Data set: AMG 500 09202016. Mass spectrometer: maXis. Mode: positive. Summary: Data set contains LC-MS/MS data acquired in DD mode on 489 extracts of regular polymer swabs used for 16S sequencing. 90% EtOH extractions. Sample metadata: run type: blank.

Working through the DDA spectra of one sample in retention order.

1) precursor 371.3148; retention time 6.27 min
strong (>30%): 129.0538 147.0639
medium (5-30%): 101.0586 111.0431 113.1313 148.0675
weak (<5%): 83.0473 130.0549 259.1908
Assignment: [M+H]+ of Di(2-ethylhexyl) adipate (C22H42O4); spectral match. CCCCC(CC)COC(=O)CCCCC(=O)OCC(CC)CCCC.
Annotated peaks: m/z 101.0586 C5H9O2+; m/z 111.0431 C6H7O2+; m/z 129.0538 C6H9O3+; m/z 147.0639 C6H11O4+; m/z 259.1908 C14H27O4+

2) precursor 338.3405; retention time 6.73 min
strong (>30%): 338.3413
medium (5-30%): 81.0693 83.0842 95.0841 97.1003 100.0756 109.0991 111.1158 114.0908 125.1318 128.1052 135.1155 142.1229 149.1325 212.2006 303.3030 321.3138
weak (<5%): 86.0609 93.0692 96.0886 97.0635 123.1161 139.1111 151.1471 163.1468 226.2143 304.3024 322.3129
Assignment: C22H44NO+; most likely C22H43NO as [M+H]+. No structure assigned.
Annotated peaks: m/z 81.0693 C6H9+; m/z 86.0609 C4H8NO+; m/z 93.0692 C7H9+; m/z 97.1003 C7H13+; m/z 100.0756 C5H10NO+; m/z 111.1158 C8H15+; m/z 114.0908 C6H12NO+; m/z 123.1161 C9H15+; m/z 125.1318 C9H17+; m/z 139.1111 C9H15O+; m/z 142.1229 C8H16NO+; m/z 149.1325 C11H17+; m/z 151.1471 C11H19+; m/z 212.2006 C13H26NO+; m/z 303.3030 C22H39+ (H2O + NH3 lost); m/z 321.3138 C22H41O+ (NH3 lost); m/z 338.3413 precursor

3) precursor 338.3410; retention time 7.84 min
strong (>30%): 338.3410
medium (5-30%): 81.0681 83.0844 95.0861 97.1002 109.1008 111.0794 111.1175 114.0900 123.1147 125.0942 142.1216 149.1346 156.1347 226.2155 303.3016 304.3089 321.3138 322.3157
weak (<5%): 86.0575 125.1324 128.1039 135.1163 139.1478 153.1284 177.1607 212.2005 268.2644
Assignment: C22H44NO+; most likely C22H43NO as [M+H]+. No structure assigned. Likely class: Fatty Acyls.
Annotated peaks: m/z 83.0844 C6H11+; m/z 95.0861 C7H11+; m/z 97.1002 C7H13+; m/z 109.1008 C8H13+; m/z 111.0794 C7H11O+; m/z 111.1175 C8H15+; m/z 125.1324 C9H17+; m/z 135.1163 C10H15+; m/z 139.1478 C10H19+; m/z 142.1216 C8H16NO+; m/z 212.2005 C13H26NO+; m/z 226.2155 C14H28NO+; m/z 268.2644 C17H34NO+ (C5H10 lost); m/z 321.3138 C22H41O+ (NH3 lost); m/z 338.3410 precursor

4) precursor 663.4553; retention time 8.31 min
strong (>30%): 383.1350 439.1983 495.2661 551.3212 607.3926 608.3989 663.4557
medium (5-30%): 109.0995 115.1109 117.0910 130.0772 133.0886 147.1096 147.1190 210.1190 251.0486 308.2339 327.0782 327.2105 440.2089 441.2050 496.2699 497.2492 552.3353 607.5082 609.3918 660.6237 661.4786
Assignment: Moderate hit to Tris(2,4-di-tert-butylphenyl)phosphate, CC(C)(C)c1ccc(OP(=O)(Oc2ccc(C(C)(C)C)cc2C(C)(C)C)Oc2ccc(C(C)(C)C)cc2C(C)(C)C)c(C(C)(C)C)c1; C42H63O4P as [M+H]+. The formula is firmer than the structure.
Annotated peaks: m/z 440.2089 C26H33O4P+•; m/z 495.2661 C30H40O4P+; m/z 607.3926 C38H56O4P+ (C4H8 lost); m/z 663.4557 precursor

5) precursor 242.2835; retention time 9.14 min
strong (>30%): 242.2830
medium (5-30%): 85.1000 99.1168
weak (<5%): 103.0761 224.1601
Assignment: The ion is C16H36N+. Likely class: Organonitrogen compounds.
Annotated peaks: m/z 85.1000 C6H13+; m/z 99.1168 C7H15+; m/z 242.2830 precursor

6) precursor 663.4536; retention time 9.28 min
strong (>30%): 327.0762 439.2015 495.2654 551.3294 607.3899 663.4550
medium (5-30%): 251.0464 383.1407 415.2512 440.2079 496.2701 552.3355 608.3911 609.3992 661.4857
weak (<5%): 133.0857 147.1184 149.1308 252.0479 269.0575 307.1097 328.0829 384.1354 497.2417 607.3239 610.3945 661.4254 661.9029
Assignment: C42H63O4P, [M+H]+: Tris(2,4-di-tert-butylphenyl)phosphate or an isomer (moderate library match). CC(C)(C)c1cc(C(C)(C)C)ccc1OP(=O)(Oc1ccc(C(C)(C)C)cc1C(C)(C)C)Oc1ccc(C(C)(C)C)cc1C(C)(C)C. Class: Organic acids and derivatives > Organic phosphoric acids and derivatives.
Annotated peaks: m/z 327.0762 C18H16O4P+; m/z 383.1407 C22H24O4P+; m/z 439.2015 C26H32O4P+; m/z 440.2079 C26H33O4P+•; m/z 495.2654 C30H40O4P+; m/z 551.3294 C34H48O4P+; m/z 607.3899 C38H56O4P+ (C4H8 lost); m/z 663.4550 precursor
